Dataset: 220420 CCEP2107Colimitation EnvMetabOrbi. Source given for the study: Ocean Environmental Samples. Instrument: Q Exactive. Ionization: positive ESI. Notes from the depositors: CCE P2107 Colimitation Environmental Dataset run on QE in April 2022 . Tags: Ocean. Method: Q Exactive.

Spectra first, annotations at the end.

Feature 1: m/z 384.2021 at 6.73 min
(201.091, 23%) [C13H13O2+]; (229.087, 24%); (229.122, 32%); (243.102, 22%); (243.138, 34%) [C16H19O2+]; (247.133, 22%) [C15H19O3+]; (257.117, 24%) [C16H17O3+]; (261.112, 30%); (261.148, 23%) [C16H21O3+]; (271.133, 46%) [C17H19O3+]; (275.128, 28%) [C16H19O4+]; (289.107, 40%) [C16H17O5+ loss of C3H13NO2]; (289.144, 62%) [C17H21O4+ loss of C2H9NO3]; (299.128, 23%) [C18H19O4+ loss of CH11NO3]; (303.159, 47%) [C18H23O4+ loss of CH7NO3]; (307.118, 33%) [C16H19O6+ loss of C3H11NO]; (307.154, 35%) [C17H23O5+ loss of C2H7NO2]; (317.102, 24%); (317.139, 52%) [C18H21O5+ loss of CH9NO2]; (321.133, 31%) [C17H21O6+ loss of C2H9NO]; (321.170, 47%) [C18H25O5+ loss of CH5NO2]; (331.154, 47%) [C19H23O5+ loss of 2 H2O + NH3]; (335.112, 43%); (335.149, 60%) [C18H23O6+ loss of CH7NO]; (349.127, 35%); (349.165, 100%) [C19H25O6+ loss of H2O + NH3]; (367.137, 45%); (367.176, 77%) [C19H27O7+ loss of NH3]
Feature 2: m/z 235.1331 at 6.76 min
(119.086, 2%); (133.101, 3%); (138.104, 2%); (147.081, 2%); (157.101, 3%); (161.060, 2%); (161.096, 4%); (175.076, 12%) [C11H11O2+ loss of C3H8O]; (175.111, 4%) [C12H15O+ loss of C2H4O2]; (189.127, 3%); (203.107, 100%) [C13H15O2+ loss of CH4O]; (217.122, 4%); (235.133, 100%) [C14H19O3+ (precursor)]
Feature 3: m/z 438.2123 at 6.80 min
(241.123, 20%) [C16H17O2+]; (255.138, 22%) [C17H19O2+]; (269.117, 21%); (269.154, 23%) [C18H21O2+]; (279.138, 21%) [C19H19O2+]; (283.133, 29%); (297.149, 33%) [C19H21O3+]; (311.128, 22%) [C19H19O4+]; (311.165, 21%) [C20H23O3+]; (315.123, 19%); (315.159, 27%) [C19H23O4+]; (325.144, 40%) [C20H21O4+]; (329.138, 24%) [C19H21O5+]; (329.176, 22%) [C20H25O4+]; (343.117, 20%) [C19H19O6+ loss of C3H13NO2]; (343.155, 53%) [C20H23O5+ loss of C2H9NO3]; (357.170, 50%) [C21H25O5+ loss of CH7NO3]; (361.165, 31%) [C20H25O6+ loss of C2H7NO2]; (371.150, 41%) [C21H23O6+ loss of CH9NO2]; (375.181, 45%) [C21H27O6+ loss of CH5NO2]; (385.164, 41%) [C22H25O6+ loss of 2 H2O + NH3]; (385.203, 22%); (389.160, 55%) [C21H25O7+ loss of CH7NO]; (403.135, 20%); (403.176, 100%) [C22H27O7+ loss of H2O + NH3]; (403.215, 21%); (406.195, 19%); (421.189, 83%)
Feature 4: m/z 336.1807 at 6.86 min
(135.081, 5%) [C9H11O+]; (147.081, 4%); (167.071, 3%); (171.117, 3%); (181.101, 4%); (195.117, 4%) [C15H15+]; (197.096, 3%); (199.112, 11%) [C14H15O+]; (211.112, 3%); (213.128, 12%) [C15H17O+]; (223.113, 3%); (227.143, 6%) [C16H19O+]; (229.098, 3%); (230.101, 9%); (239.143, 8%) [C17H19O+ loss of CH7NO4]; (241.123, 30%) [C16H17O2+ loss of C2H9NO3]; (255.138, 41%) [C17H19O2+ loss of CH7NO3]; (257.154, 7%) [C17H21O2+ loss of CH5NO3]; (259.097, 11%) [C15H15O4+ loss of C3H11NO]; (259.133, 19%) [C16H19O3+ loss of C2H7NO2]; (272.112, 4%); (273.149, 11%) [C17H21O3+ loss of CH5NO2]; (283.133, 16%) [C18H19O3+ loss of 2 H2O + NH3]; (301.144, 100%) [C18H21O4+ loss of H2O + NH3]; (301.174, 4%); (318.174, 3%); (319.154, 94%) [C18H23O5+ loss of NH3]; (336.182, 8%) [C18H26NO5+ (precursor)]
Feature 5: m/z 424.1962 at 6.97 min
(229.123, 23%) [C15H17O2+]; (241.123, 29%) [C16H17O2+]; (255.138, 29%) [C17H19O2+]; (269.118, 33%); (269.154, 24%) [C18H21O2+]; (283.133, 42%) [C18H19O3+]; (285.149, 26%) [C18H21O3+]; (287.128, 28%) [C17H19O4+]; (297.113, 27%) [C18H17O4+]; (301.144, 44%) [C18H21O4+]; (311.128, 38%) [C19H19O4+]; (311.165, 24%) [C20H23O3+]; (315.123, 32%) [C18H19O5+]; (315.160, 38%) [C19H23O4+]; (329.139, 70%) [C19H21O5+ loss of C2H9NO3]; (329.176, 29%) [C20H25O4+ loss of CH5NO4]; (343.154, 41%) [C20H23O5+ loss of CH7NO3]; (343.192, 33%); (347.150, 43%) [C19H23O6+ loss of C2H7NO2]; (357.134, 55%) [C20H21O6+ loss of CH9NO2]; (361.165, 51%) [C20H25O6+ loss of CH5NO2]; (371.148, 29%) [C21H23O6+ loss of 2 H2O + NH3]; (371.186, 39%); (375.145, 73%) [C20H23O7+ loss of CH7NO]; (389.159, 100%) [C21H25O7+ loss of H2O + NH3]; (389.199, 65%); (407.170, 99%) [C21H27O8+ loss of NH3]; (407.211, 25%)
Feature 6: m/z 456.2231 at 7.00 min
(269.117, 44%); (283.133, 55%); (287.128, 46%); (301.107, 46%); (301.144, 53%); (311.128, 53%) [C19H19O4+]; (315.122, 48%); (315.159, 46%) [C19H23O4+]; (329.102, 42%); (329.139, 68%) [C19H21O5+]; (333.133, 41%); (343.154, 61%) [C20H23O5+]; (347.112, 38%); (347.149, 49%) [C19H23O6+]; (361.127, 53%); (361.165, 89%) [C20H25O6+ loss of C2H9NO3]; (371.149, 44%) [C21H23O6+ loss of CH11NO3]; (375.143, 48%) [C20H23O7+ loss of C2H11NO2]; (375.181, 41%) [C21H27O6+ loss of CH7NO3]; (379.138, 40%) [C19H23O8+ loss of C3H11NO]; (379.176, 44%) [C20H27O7+ loss of C2H7NO2]; (389.160, 100%) [C21H25O7+ loss of CH9NO2]; (393.192, 41%) [C21H29O7+ loss of CH5NO2]; (403.173, 50%); (407.131, 56%); (407.171, 96%) [C21H27O8+ loss of CH7NO]; (421.189, 96%); (439.206, 42%)
Feature 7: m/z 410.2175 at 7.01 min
(227.107, 25%); (241.123, 21%); (255.102, 24%); (255.138, 23%); (269.118, 20%); (269.153, 26%) [C18H21O2+]; (283.133, 19%) [C18H19O3+]; (287.128, 25%); (297.112, 19%) [C18H17O4+]; (297.149, 39%) [C19H21O3+]; (301.143, 26%) [C18H21O4+]; (315.122, 38%) [C18H19O5+ loss of C3H13NO2]; (315.159, 56%) [C19H23O4+ loss of C2H9NO3]; (329.138, 25%) [C19H21O5+ loss of C2H11NO2]; (329.175, 44%) [C20H25O4+ loss of CH7NO3]; (333.133, 29%) [C18H21O6+ loss of C3H11NO]; (333.170, 25%) [C19H25O5+ loss of C2H7NO2]; (343.117, 25%); (343.154, 40%) [C20H23O5+ loss of CH9NO2]; (347.149, 31%) [C19H23O6+ loss of C2H9NO]; (347.186, 37%) [C20H27O5+ loss of CH5NO2]; (357.170, 43%) [C21H25O5+ loss of 2 H2O + NH3]; (361.128, 44%); (361.165, 44%) [C20H25O6+ loss of CH7NO]; (375.142, 41%); (375.180, 100%) [C21H27O6+ loss of H2O + NH3]; (393.153, 49%); (393.192, 67%) [C21H29O7+ loss of NH3]
Feature 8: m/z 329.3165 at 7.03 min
(83.086, 2%); (109.101, 19%) [C8H13+]; (127.112, 19%) [C8H15O+]; (128.144, 1%); (140.143, 16%) [C9H18N+]; (142.159, 2%) [C9H20N+]; (158.154, 49%) [C9H20NO+]; (159.081, 1%); (161.073, 2%); (162.076, 3%); (170.154, 4%) [C10H20NO+]; (172.170, 23%) [C10H22NO+]; (173.096, 2%); (177.091, 2%); (184.170, 1%); (191.107, 2%); (201.091, 1%); (201.196, 1%); (205.086, 3%); (219.102, 3%); (233.117, 1%); (237.111, 2%); (247.097, 2%); (251.127, 2%); (279.123, 3%); (294.142, 1%); (311.306, 3%) [C19H39N2O+ loss of H2O]; (329.317, 100%) [C19H41N2O2+ (precursor)]
Feature 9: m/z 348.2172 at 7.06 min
(91.054, 10%) [C7H7+]; (109.065, 8%) [C7H9O+]; (117.070, 11%) [C9H9+]; (120.081, 13%) [C8H10N+]; (121.065, 22%) [C8H9O+]; (123.081, 12%) [C8H11O+]; (129.070, 7%) [C10H9+]; (131.086, 10%) [C10H11+]; (141.070, 9%) [C11H9+]; (143.086, 100%) [C11H11+]; (145.101, 20%) [C11H13+]; (157.102, 13%) [C12H13+]; (160.112, 26%) [C11H14N+]; (161.096, 7%) [C11H13O+]; (174.128, 10%) [C12H16N+]; (202.123, 12%) [C13H16NO+]; (221.081, 7%) [C12H13O4+]; (235.149, 27%) [C18H19+]; (239.091, 11%); (252.175, 7%) [C18H22N+ loss of C2H8O4]; (253.160, 48%); (256.118, 8%); (270.185, 17%) [C18H24NO+ loss of C2H6O3]; (284.112, 7%); (299.113, 10%); (312.196, 42%) [C20H26NO2+ loss of 2 H2O]; (313.143, 7%); (331.154, 13%)
Feature 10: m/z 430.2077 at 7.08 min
(173.096, 33%) [C12H13O+]; (201.091, 32%) [C13H13O2+]; (215.107, 33%) [C14H15O2+]; (229.122, 38%) [C15H17O2+]; (233.118, 33%) [C14H17O3+]; (243.102, 45%); (257.118, 39%); (261.112, 43%); (271.097, 31%); (275.128, 56%); (285.112, 46%) [C17H17O4+]; (289.107, 36%); (289.144, 34%) [C17H21O4+]; (293.138, 31%) [C16H21O5+]; (303.123, 76%) [C17H19O5+]; (317.139, 59%) [C18H21O5+]; (321.134, 55%) [C17H21O6+]; (331.118, 44%) [C18H19O6+ loss of C2H13NO3]; (335.149, 85%) [C18H23O6+ loss of C2H9NO3]; (345.133, 37%) [C19H21O6+ loss of CH11NO3]; (349.129, 40%) [C18H21O7+ loss of C2H11NO2]; (353.160, 44%) [C18H25O7+ loss of C2H7NO2]; (363.144, 92%) [C19H23O7+ loss of CH9NO2]; (367.177, 37%); (377.157, 34%); (381.155, 100%) [C19H25O8+ loss of CH7NO]; (395.169, 77%); (413.185, 33%)
Feature 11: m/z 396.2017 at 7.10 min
(157.101, 18%) [C12H13+]; (213.128, 20%) [C15H17O+]; (241.123, 28%); (255.139, 32%) [C17H19O2+]; (259.133, 20%) [C16H19O3+]; (269.117, 21%) [C17H17O3+]; (273.113, 19%); (273.149, 29%) [C17H21O3+]; (283.133, 33%) [C18H19O3+]; (287.128, 24%) [C17H19O4+]; (287.164, 18%) [C18H23O3+]; (301.107, 22%) [C17H17O5+ loss of C3H13NO2]; (301.144, 59%) [C18H21O4+ loss of C2H9NO3]; (315.159, 46%) [C19H23O4+ loss of CH7NO3]; (319.118, 24%) [C17H19O6+ loss of C3H11NO]; (319.155, 38%) [C18H23O5+ loss of C2H7NO2]; (329.139, 48%) [C19H21O5+ loss of CH9NO2]; (333.133, 18%) [C18H21O6+ loss of C2H9NO]; (333.170, 51%) [C19H25O5+ loss of CH5NO2]; (343.154, 42%) [C20H23O5+ loss of 2 H2O + NH3]; (347.112, 24%); (347.149, 52%) [C19H23O6+ loss of CH7NO]; (361.127, 24%); (361.165, 100%) [C20H25O6+ loss of H2O + NH3]; (361.202, 21%); (379.137, 24%); (379.175, 89%) [C20H27O7+ loss of NH3]; (396.205, 21%) [C20H30NO7+ (precursor)]
Feature 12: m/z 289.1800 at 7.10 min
(83.049, 6%) [C5H7O+]; (85.065, 15%) [C5H9O+]; (135.081, 11%) [C9H11O+]; (147.081, 8%) [C10H11O+]; (149.096, 7%) [C10H13O+]; (159.117, 6%) [C12H15+]; (161.096, 6%) [C11H13O+]; (163.112, 8%) [C11H15O+]; (171.117, 9%) [C13H15+]; (173.096, 8%) [C12H13O+]; (175.076, 12%) [C11H11O2+]; (185.133, 11%) [C14H17+]; (187.112, 15%) [C13H15O+]; (189.128, 15%) [C13H17O+]; (201.127, 9%) [C14H17O+ loss of C4H8O2]; (203.143, 8%) [C14H19O+ loss of C4H6O2]; (205.123, 14%) [C13H17O2+ loss of C5H8O]; (211.149, 7%) [C16H19+ loss of C2H6O3]; (213.128, 24%) [C15H17O+ loss of C3H8O2]; (215.107, 7%) [C14H15O2+ loss of C4H10O]; (219.138, 16%) [C14H19O2+ loss of C4H6O]; (229.123, 6%) [C15H17O2+ loss of C3H8O]; (229.158, 23%) [C16H21O+ loss of C2H4O2]; (231.138, 81%) [C15H19O2+ loss of C3H6O]; (247.169, 10%) [C16H23O2+ loss of C2H2O]; (253.159, 7%) [C18H21O+ loss of 2 H2O]; (271.169, 34%) [C18H23O2+ loss of H2O]; (289.180, 100%) [C18H25O3+ (precursor)]
Feature 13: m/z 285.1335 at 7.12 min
(93.070, 4%) [C7H9+]; (105.070, 13%) [C8H9+]; (107.086, 6%) [C8H11+]; (119.086, 12%) [C9H11+]; (121.065, 4%) [C8H9O+]; (121.101, 5%) [C9H13+]; (123.081, 8%) [C8H11O+]; (131.086, 4%); (133.065, 8%) [C9H9O+]; (135.081, 10%) [C9H11O+]; (147.081, 20%) [C10H11O+]; (149.096, 15%) [C10H13O+]; (151.076, 25%) [C9H11O2+]; (161.060, 9%); (165.091, 19%) [C10H13O2+]; (175.076, 22%) [C11H11O2+]; (177.091, 6%) [C11H13O2+]; (179.071, 95%) [C10H11O3+]; (179.106, 10%); (193.086, 44%) [C11H13O3+ loss of C3H8O3]; (203.071, 8%) [C12H11O3+ loss of C2H10O3]; (207.102, 21%) [C12H15O3+ loss of C2H6O3]; (211.097, 5%) [C11H15O4+ loss of C3H6O2]; (221.081, 44%) [C12H13O4+ loss of C2H8O2]; (225.112, 100%) [C12H17O4+ loss of C2H4O2]; (235.097, 9%) [C13H15O4+ loss of CH6O2]; (239.091, 19%) [C12H15O5+ loss of C2H6O]; (253.107, 80%) [C13H17O5+ loss of CH4O]
Feature 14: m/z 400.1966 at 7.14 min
(199.112, 24%) [C14H15O+]; (203.107, 26%) [C13H15O2+]; (213.092, 21%) [C14H13O2+]; (217.123, 27%) [C14H17O2+]; (227.107, 32%); (231.102, 30%); (231.138, 23%) [C15H19O2+]; (245.118, 55%); (259.133, 42%) [C16H19O3+]; (263.128, 30%) [C15H19O4+]; (273.113, 49%) [C16H17O4+]; (277.144, 32%) [C16H21O4+]; (287.128, 50%) [C17H19O4+]; (291.123, 47%) [C16H19O5+]; (301.107, 25%) [C17H17O5+ loss of C2H13NO3]; (305.139, 83%) [C17H21O5+ loss of C2H9NO3]; (315.122, 25%) [C18H19O5+ loss of CH11NO3]; (319.118, 25%) [C17H19O6+ loss of C2H11NO2]; (319.154, 43%) [C18H23O5+ loss of CH7NO3]; (323.149, 48%) [C17H23O6+ loss of C2H7NO2]; (333.133, 76%) [C18H21O6+ loss of CH9NO2]; (337.165, 41%) [C18H25O6+ loss of CH5NO2]; (347.149, 26%) [C19H23O6+ loss of 2 H2O + NH3]; (347.186, 22%); (351.144, 100%) [C18H23O7+ loss of CH7NO]; (365.160, 83%) [C19H25O7+ loss of H2O + NH3]; (365.197, 24%); (383.170, 51%) [C19H27O8+ loss of NH3]
Feature 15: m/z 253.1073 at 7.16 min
(91.054, 100%) [C7H7+]; (105.070, 28%) [C8H9+]; (107.086, 23%) [C8H11+]; (119.086, 31%) [C9H11+]; (123.081, 19%) [C8H11O+]; (133.065, 18%) [C9H9O+]; (133.101, 23%) [C10H13+]; (135.081, 18%) [C9H11O+]; (137.096, 17%) [C9H13O+]; (147.081, 29%) [C10H11O+]; (149.096, 19%) [C10H13O+]; (151.076, 40%) [C9H11O2+]; (161.060, 21%) [C10H9O2+ loss of C3H8O3]; (161.096, 25%) [C11H13O+ loss of C2H4O4]; (165.091, 27%) [C10H13O2+ loss of C3H4O3]; (175.076, 26%) [C11H11O2+ loss of C2H6O3]; (175.112, 31%) [C12H15O+ loss of CH2O4]; (179.071, 81%) [C10H11O3+ loss of C3H6O2]; (179.107, 33%) [C11H15O2+ loss of C2H2O3]; (193.086, 94%) [C11H13O3+ loss of C2H4O2]; (193.123, 41%); (203.070, 18%) [C12H11O3+ loss of CH6O2]; (207.138, 19%); (221.080, 29%) [C12H13O4+ loss of CH4O]; (221.117, 49%); (225.112, 63%) [C12H17O4+ loss of CO]; (235.134, 29%); (235.170, 91%)
Feature 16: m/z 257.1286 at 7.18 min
(101.023, 5%); (119.086, 7%) [C9H11+]; (125.096, 5%) [C8H13O+]; (137.096, 6%) [C9H13O+]; (147.081, 4%) [C10H11O+]; (165.091, 6%) [C10H13O2+ loss of C5H4N2]; (179.107, 9%) [C11H15O2+ loss of C4H2N2]; (184.112, 8%) [C13H14N+ loss of C2H3NO2]; (193.086, 4%); (197.083, 7%); (197.117, 4%); (200.094, 10%) [C12H12N2O+•]; (201.139, 7%) [C13H17N2+ loss of C2O2]; (207.102, 7%); (211.133, 6%); (212.107, 19%) [C14H14NO+ loss of CH3NO]; (213.066, 5%) [C12H9N2O2+ loss of C3H8]; (214.107, 5%); (225.113, 4%); (227.082, 5%) [C13H11N2O2+ loss of C2H6]; (228.089, 41%) [C13H12N2O2+•]; (229.098, 35%) [C13H13N2O2+ loss of C2H4]; (229.134, 55%) [C14H17N2O+ loss of CO]; (239.120, 5%); (240.102, 6%) [C15H14NO2+ loss of NH3]; (241.097, 8%) [C14H13N2O2+ loss of CH4]; (242.105, 57%) [C14H14N2O2+•]; (257.129, 100%) [C15H17N2O2+ (precursor)]
Feature 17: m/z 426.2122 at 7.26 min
(215.107, 23%) [C14H15O2+]; (229.122, 30%) [C15H17O2+]; (243.102, 22%); (243.138, 29%) [C16H19O2+]; (253.123, 31%); (257.117, 26%); (271.133, 46%); (285.149, 50%) [C18H21O3+]; (289.143, 24%) [C17H21O4+]; (299.128, 41%) [C18H19O4+]; (303.159, 34%) [C18H23O4+]; (313.144, 54%) [C19H21O4+]; (317.139, 37%) [C18H21O5+]; (317.175, 23%) [C19H25O4+]; (331.117, 23%) [C18H19O6+ loss of C3H13NO2]; (331.154, 79%) [C19H23O5+ loss of C2H9NO3]; (341.139, 30%) [C20H21O5+ loss of CH11NO3]; (345.133, 25%) [C19H21O6+ loss of C2H11NO2]; (345.170, 46%) [C20H25O5+ loss of CH7NO3]; (349.128, 28%); (349.165, 45%) [C19H25O6+ loss of C2H7NO2]; (359.149, 77%) [C20H23O6+ loss of CH9NO2]; (363.181, 40%) [C20H27O6+ loss of CH5NO2]; (373.165, 41%) [C21H25O6+ loss of 2 H2O + NH3]; (377.160, 82%) [C20H25O7+ loss of CH7NO]; (391.175, 100%) [C21H27O7+ loss of H2O + NH3]; (409.147, 23%); (409.187, 67%) [C21H29O8+ loss of NH3]
Feature 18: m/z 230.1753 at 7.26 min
(79.054, 3%); (81.070, 5%) [C6H9+]; (83.086, 2%); (93.070, 7%) [C7H9+]; (95.086, 4%) [C7H11+]; (97.065, 7%) [C6H9O+]; (107.086, 8%) [C8H11+]; (109.101, 2%); (111.080, 3%); (111.117, 3%); (121.101, 3%); (135.117, 38%) [C10H15+ loss of C2H9NO3]; (145.101, 4%); (152.143, 21%) [C10H18N+ loss of C2H6O3]; (153.127, 24%) [C10H17O+ loss of C2H7NO2]; (163.112, 8%) [C11H15O+ loss of CH9NO2]; (170.154, 7%) [C10H20NO+ loss of C2H4O2]; (180.138, 15%) [C11H18NO+ loss of CH6O2]; (181.122, 3%); (198.149, 100%) [C11H20NO2+ loss of CH4O]
Feature 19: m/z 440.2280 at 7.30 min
(229.123, 32%) [C15H17O2+]; (267.138, 33%); (285.112, 35%); (285.149, 43%); (299.128, 35%); (299.164, 42%) [C19H23O3+]; (313.107, 37%); (313.144, 40%) [C19H21O4+]; (317.139, 36%); (327.159, 62%) [C20H23O4+]; (331.117, 37%); (331.154, 38%) [C19H23O5+]; (345.133, 47%) [C19H21O6+ loss of C3H13NO2]; (345.170, 70%) [C20H25O5+ loss of C2H9NO3]; (355.154, 38%) [C21H23O5+ loss of CH11NO3]; (359.186, 44%) [C21H27O5+ loss of CH7NO3]; (363.144, 47%) [C19H23O7+ loss of C3H11NO]; (373.127, 38%); (373.165, 67%) [C21H25O6+ loss of CH9NO2]; (377.159, 35%) [C20H25O7+ loss of C2H9NO]; (377.197, 36%) [C21H29O6+ loss of CH5NO2]; (387.180, 49%) [C22H27O6+ loss of 2 H2O + NH3]; (391.138, 70%); (391.177, 58%) [C21H27O7+ loss of CH7NO]; (405.152, 43%); (405.191, 100%) [C22H29O7+ loss of H2O + NH3]; (423.163, 51%); (423.204, 48%)
Feature 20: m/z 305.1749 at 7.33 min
(83.049, 5%) [C5H7O+]; (107.086, 5%) [C8H11+]; (109.065, 6%) [C7H9O+]; (121.065, 4%) [C8H9O+]; (149.096, 6%) [C10H13O+]; (157.101, 5%) [C12H13+]; (159.117, 5%) [C12H15+]; (161.096, 5%) [C11H13O+]; (163.075, 4%) [C10H11O2+]; (173.096, 100%) [C12H13O+]; (185.096, 5%) [C13H13O+]; (187.112, 5%) [C13H15O+]; (191.107, 8%) [C12H15O2+]; (195.102, 8%) [C11H15O3+]; (199.112, 5%) [C14H15O+]; (201.128, 14%) [C14H17O+]; (205.122, 6%) [C13H17O2+]; (219.138, 4%) [C14H19O2+ loss of C4H6O2]; (227.108, 5%) [C15H15O2+ loss of C3H10O2]; (227.143, 9%) [C16H19O+ loss of C2H6O3]; (229.122, 8%) [C15H17O2+ loss of C3H8O2]; (245.118, 5%) [C15H17O3+ loss of C3H8O]; (245.154, 32%) [C16H21O2+ loss of C2H4O2]; (247.133, 10%) [C15H19O3+ loss of C3H6O]; (259.170, 6%) [C17H23O2+ loss of CH2O2]; (273.087, 10%); (287.164, 20%) [C18H23O3+ loss of H2O]; (305.175, 36%) [C18H25O4+ (precursor)]
Feature 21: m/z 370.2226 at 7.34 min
(149.096, 20%) [C10H13O+]; (173.096, 19%) [C12H13O+]; (187.112, 26%) [C13H15O+]; (201.091, 18%) [C13H13O2+]; (205.122, 23%) [C13H17O2+]; (215.107, 34%); (219.102, 18%); (229.123, 28%); (233.117, 35%); (243.102, 22%); (247.133, 30%); (257.117, 26%) [C16H17O3+]; (261.112, 31%); (261.149, 18%) [C16H21O3+]; (275.128, 51%) [C16H19O4+ loss of C3H13NO2]; (289.144, 25%) [C17H21O4+ loss of C2H11NO2]; (289.180, 22%) [C18H25O3+ loss of CH7NO3]; (293.139, 42%) [C16H21O5+ loss of C3H11NO]; (303.123, 40%); (303.159, 22%) [C18H23O4+ loss of CH9NO2]; (307.154, 44%) [C17H23O5+ loss of C2H9NO]; (317.175, 28%) [C19H25O4+ loss of 2 H2O + NH3]; (321.133, 61%); (321.170, 20%) [C18H25O5+ loss of CH7NO]; (335.148, 59%); (335.186, 100%) [C19H27O5+ loss of H2O + NH3]; (353.159, 71%); (353.197, 31%) [C19H29O6+ loss of NH3]
Feature 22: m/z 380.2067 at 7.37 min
(159.080, 12%) [C11H11O+]; (165.055, 35%) [C9H9O3+]; (173.096, 11%) [C12H13O+]; (215.107, 12%) [C14H15O2+]; (219.102, 13%) [C13H15O3+]; (243.138, 21%) [C16H19O2+]; (257.118, 13%); (257.154, 22%) [C17H21O2+]; (265.107, 13%) [C14H17O5+]; (267.138, 13%) [C18H19O2+]; (271.133, 13%) [C17H19O3+]; (271.169, 19%) [C18H23O2+]; (285.113, 12%) [C17H17O4+ loss of C3H13NO2]; (285.149, 37%) [C18H21O3+ loss of C2H9NO3]; (299.164, 34%) [C19H23O3+ loss of CH7NO3]; (303.124, 15%) [C17H19O5+ loss of C3H11NO]; (303.159, 38%) [C18H23O4+ loss of C2H7NO2]; (313.144, 20%) [C19H21O4+ loss of CH9NO2]; (317.138, 19%) [C18H21O5+ loss of C2H9NO]; (317.175, 41%) [C19H25O4+ loss of CH5NO2]; (327.159, 26%) [C20H23O4+ loss of 2 H2O + NH3]; (331.118, 14%); (331.154, 100%) [C19H23O5+ loss of CH7NO]; (345.133, 17%); (345.170, 77%) [C20H25O5+ loss of H2O + NH3]; (348.146, 12%); (363.143, 27%); (363.180, 96%) [C20H27O6+ loss of NH3]

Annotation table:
1 (384.2021): C19H30NO7+; most likely C19H26O7 as [M+NH4]+. No structure assigned.
2 (235.1331): Ion formula C14H19O3+; adduct and structure open.
3 (438.2123): C22H32NO8+; most likely C22H28O8 as [M+NH4]+. No structure assigned.
4 (336.1807): Ion formula C18H26NO5+; adduct and structure open.
5 (424.1962): C21H30NO8+; most likely C21H26O8 as [M+NH4]+. No structure assigned.
6 (456.2231): C22H34NO9+; most likely C22H30O9 as [M+NH4]+. No structure assigned.
7 (410.2175): C21H32NO7+; most likely C21H28O7 as [M+NH4]+. No structure assigned.
8 (329.3165): Ion formula C19H41N2O2+; adduct and structure open.
9 (348.2172): Ion formula C20H30NO4+; adduct and structure open.
10 (430.2077): C20H32NO9+; most likely C20H28O9 as [M+NH4]+. No structure assigned.
11 (396.2017): C20H30NO7+; most likely C20H26O7 as [M+NH4]+. No structure assigned.
12 (289.1800): Ion formula C18H25O3+; adduct and structure open.
13 (285.1335): C14H21O6+; most likely C14H20O6 as [M+H]+. No structure assigned.
14 (400.1966): C19H30NO8+; most likely C19H26O8 as [M+NH4]+. No structure assigned.
15 (253.1073): Ion formula C13H17O5+; adduct and structure open.
16 (257.1286): Ion formula C15H17N2O2+; adduct and structure open.
17 (426.2122): C21H32NO8+; most likely C21H28O8 as [M+NH4]+. No structure assigned.
18 (230.1753): C12H24NO3+; most likely C12H23NO3 as [M+H]+. No structure assigned. Likely class: Fatty Acyls.
19 (440.2280): C22H34NO8+; most likely C22H30O8 as [M+NH4]+. No structure assigned.
20 (305.1749): Ion formula C18H25O4+; adduct and structure open.
21 (370.2226): C19H32NO6+; most likely C19H28O6 as [M+NH4]+. No structure assigned.
22 (380.2067): C20H30NO6+; most likely C20H26O6 as [M+NH4]+. No structure assigned.
